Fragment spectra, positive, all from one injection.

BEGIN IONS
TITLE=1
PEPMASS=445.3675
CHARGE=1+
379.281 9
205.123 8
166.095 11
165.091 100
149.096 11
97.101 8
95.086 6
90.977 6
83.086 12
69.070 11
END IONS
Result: Fragments: 205.123 C13H17O2+, 165.091 C10H13O2+, 149.096 C10H13O+, 97.101 C7H13+, 83.086 C6H11+, 69.070 C5H9+. Composition C29H49O3+; not identified further. Estimated probability 1.00. It comes off at 419 s.

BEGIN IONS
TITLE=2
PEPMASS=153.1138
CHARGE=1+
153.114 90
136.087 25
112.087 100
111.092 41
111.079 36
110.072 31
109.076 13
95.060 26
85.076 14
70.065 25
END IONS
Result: Composition C7H13N4+; not identified further. Estimated probability 1.00. It comes off at 421 s.

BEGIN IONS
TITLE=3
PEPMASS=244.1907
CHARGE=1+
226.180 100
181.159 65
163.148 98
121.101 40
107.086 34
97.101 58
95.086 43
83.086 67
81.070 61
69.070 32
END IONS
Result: Main product ions: 226.180 C13H24NO2+, 181.159 C12H21O+, 163.148 C12H19+, 83.086 C6H11+. Composition C13H26NO3+; not identified further. Estimated probability 1.00. It comes off at 420 s.

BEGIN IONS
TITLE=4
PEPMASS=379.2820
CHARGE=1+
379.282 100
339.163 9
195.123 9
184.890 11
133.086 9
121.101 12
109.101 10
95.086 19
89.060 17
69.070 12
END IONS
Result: Lipid MG 18:1 (C21H40O4, [M+Na]+); chains and positions are not fixed. Another ion of the same compound would help confirm this. Estimated probability 0.91. It comes off at 403 s.

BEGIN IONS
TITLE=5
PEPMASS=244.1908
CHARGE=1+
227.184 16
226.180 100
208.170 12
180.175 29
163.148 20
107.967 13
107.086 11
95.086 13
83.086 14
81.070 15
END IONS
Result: Main product ions: 226.180 C13H24NO2+, 180.175 C12H22N+. C13H26NO3+; most likely C13H25NO3 as [M+H]+. No structure assigned. Likely class: Fatty Acyls. Estimated probability 0.96. It comes off at 409 s.
Possible structures for C13H25NO3 [M+H]+ (probability): 13-amino-13-oxotridecanoic acid, NC(=O)CCCCCCCCCCCC(=O)O (in silico) 21%; other 79%

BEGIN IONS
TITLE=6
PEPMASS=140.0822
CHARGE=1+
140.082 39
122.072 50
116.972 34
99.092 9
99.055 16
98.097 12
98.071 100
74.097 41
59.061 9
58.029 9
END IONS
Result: Fragments: 122.072 C6H8N3+, 99.055 C4H7N2O+, 98.071 C4H8N3+, 59.061 C2H7N2+. C6H10N3O+; most likely C6H9N3O as [M+H]+. No structure assigned. Estimated probability 0.91. It comes off at 413 s.

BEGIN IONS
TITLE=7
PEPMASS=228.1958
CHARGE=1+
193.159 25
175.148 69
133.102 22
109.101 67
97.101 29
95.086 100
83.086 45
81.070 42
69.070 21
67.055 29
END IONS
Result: Assigned ions: 175.148 C13H19+, 109.101 C8H13+, 97.101 C7H13+, 95.086 C7H11+, 83.086 C6H11+, 81.070 C6H9+. Composition C13H26NO2+; not identified further. Estimated probability 1.00. It comes off at 426 s.

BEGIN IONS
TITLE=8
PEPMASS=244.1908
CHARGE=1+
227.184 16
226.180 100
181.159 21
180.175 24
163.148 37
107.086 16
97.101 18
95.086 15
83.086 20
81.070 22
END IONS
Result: Fragments: 226.180 C13H24NO2+, 163.148 C12H19+. C13H26NO3+; most likely C13H25NO3 as [M+H]+. No structure assigned. Estimated probability 0.96. It comes off at 431 s.
Possible structures for C13H25NO3 [M+H]+ (probability): 13-amino-13-oxotridecanoic acid, NC(=O)CCCCCCCCCCCC(=O)O (in silico) 21%; other 79%

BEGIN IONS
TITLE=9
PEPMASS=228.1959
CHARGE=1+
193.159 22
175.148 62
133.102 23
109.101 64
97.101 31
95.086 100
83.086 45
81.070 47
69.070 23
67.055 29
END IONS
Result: Peaks explained: 175.148 C13H19+, 109.101 C8H13+, 95.086 C7H11+. Composition C13H26NO2+; not identified further. Estimated probability 1.00. It comes off at 412 s.

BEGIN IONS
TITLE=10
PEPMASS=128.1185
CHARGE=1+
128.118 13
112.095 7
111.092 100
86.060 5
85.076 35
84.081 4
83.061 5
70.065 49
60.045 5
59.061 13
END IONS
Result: Assigned ions: 111.092 C6H11N2+, 85.076 C4H9N2+, 70.065 C4H8N+. Composition C6H14N3+; not identified further. Estimated probability 1.00. It comes off at 422 s.
Possible structures for C6H13N3 [M+H]+ (probability): 2-(2-methyl-4,5-dihydroimidazol-1-yl)ethanamine, CC1=NCCN1CCN 10%; other 90%

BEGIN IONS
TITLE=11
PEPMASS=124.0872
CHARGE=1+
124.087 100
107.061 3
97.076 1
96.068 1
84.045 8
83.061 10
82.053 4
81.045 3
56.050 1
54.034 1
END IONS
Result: Main product ions: 83.061 C4H7N2+, 81.045 C4H5N2+. Composition C6H10N3+; not identified further. Estimated probability 1.00. It comes off at 413 s.

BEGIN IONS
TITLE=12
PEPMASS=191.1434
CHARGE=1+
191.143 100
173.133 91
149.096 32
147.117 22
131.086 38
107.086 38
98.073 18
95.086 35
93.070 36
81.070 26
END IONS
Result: Main product ions: 173.133 C13H17+, 131.086 C10H11+, 107.086 C8H11+. Composition C13H19O+; not identified further. Estimated probability 1.00. It comes off at 412 s.

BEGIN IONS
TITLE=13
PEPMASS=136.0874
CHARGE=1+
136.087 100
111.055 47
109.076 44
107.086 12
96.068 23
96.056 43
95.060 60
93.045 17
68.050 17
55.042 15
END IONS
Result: Assigned ions: 109.076 C6H9N2+, 96.056 C4H6N3+, 95.060 C5H7N2+, 93.045 C5H5N2+, 68.050 C4H6N+. Composition C7H10N3+; not identified further. Estimated probability 0.94. It comes off at 424 s.

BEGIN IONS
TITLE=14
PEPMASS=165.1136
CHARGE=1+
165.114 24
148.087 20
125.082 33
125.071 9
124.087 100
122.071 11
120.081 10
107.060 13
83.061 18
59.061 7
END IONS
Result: Peaks explained: 148.087 C8H10N3+, 125.082 C5H9N4+, 124.087 C6H10N3+, 83.061 C4H7N2+. Composition C8H13N4+; not identified further. Estimated probability 1.00. It comes off at 415 s.

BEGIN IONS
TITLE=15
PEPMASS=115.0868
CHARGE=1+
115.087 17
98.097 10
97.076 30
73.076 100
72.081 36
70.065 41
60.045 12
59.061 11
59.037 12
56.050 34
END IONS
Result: Assigned ions: 73.076 C3H9N2+, 70.065 C4H8N+. C5H11N2O+; most likely C5H10N2O as [M+H]+. No structure assigned. Estimated probability 0.90. It comes off at 432 s.

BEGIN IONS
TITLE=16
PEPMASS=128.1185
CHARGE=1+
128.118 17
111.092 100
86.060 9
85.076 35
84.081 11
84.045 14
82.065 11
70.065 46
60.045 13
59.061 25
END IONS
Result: Fragments: 111.092 C6H11N2+, 85.076 C4H9N2+, 84.081 C5H10N+, 82.065 C5H8N+, 70.065 C4H8N+, 59.061 C2H7N2+. Composition C6H14N3+; not identified further. Estimated probability 1.00. It comes off at 407 s.
Possible structures for C6H13N3 [M+H]+ (probability): 2-(2-methyl-4,5-dihydroimidazol-1-yl)ethanamine, CC1=NCCN1CCN 10%; other 90%

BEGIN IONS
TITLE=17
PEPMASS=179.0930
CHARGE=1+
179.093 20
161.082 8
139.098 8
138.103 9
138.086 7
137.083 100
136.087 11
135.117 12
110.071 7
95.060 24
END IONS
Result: Assigned ions: 137.083 C6H9N4+, 95.060 C5H7N2+. Composition C8H11N4O+; not identified further. Estimated probability 0.96. It comes off at 430 s.

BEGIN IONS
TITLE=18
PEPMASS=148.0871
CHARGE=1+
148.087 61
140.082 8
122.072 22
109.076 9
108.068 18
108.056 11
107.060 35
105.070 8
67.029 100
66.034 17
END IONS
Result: Assigned ions: 122.072 C6H8N3+, 107.060 C6H7N2+, 67.029 C3H3N2+, 66.034 C4H4N+. Best ion formula, uncertain: C8H10N3+. Estimated probability 0.70. It comes off at 419 s.

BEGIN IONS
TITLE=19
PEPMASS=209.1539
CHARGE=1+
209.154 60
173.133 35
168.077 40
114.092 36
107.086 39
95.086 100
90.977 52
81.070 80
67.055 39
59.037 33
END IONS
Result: Fragment formulas: 95.086 C7H11+, 81.070 C6H9+. Composition C13H21O2+; not identified further. Estimated probability 1.00. It comes off at 425 s.

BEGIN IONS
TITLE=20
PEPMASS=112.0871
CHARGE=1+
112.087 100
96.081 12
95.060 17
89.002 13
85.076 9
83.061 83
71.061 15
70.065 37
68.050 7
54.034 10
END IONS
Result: Composition C5H10N3+; not identified further. Estimated probability 1.00. It comes off at 428 s.

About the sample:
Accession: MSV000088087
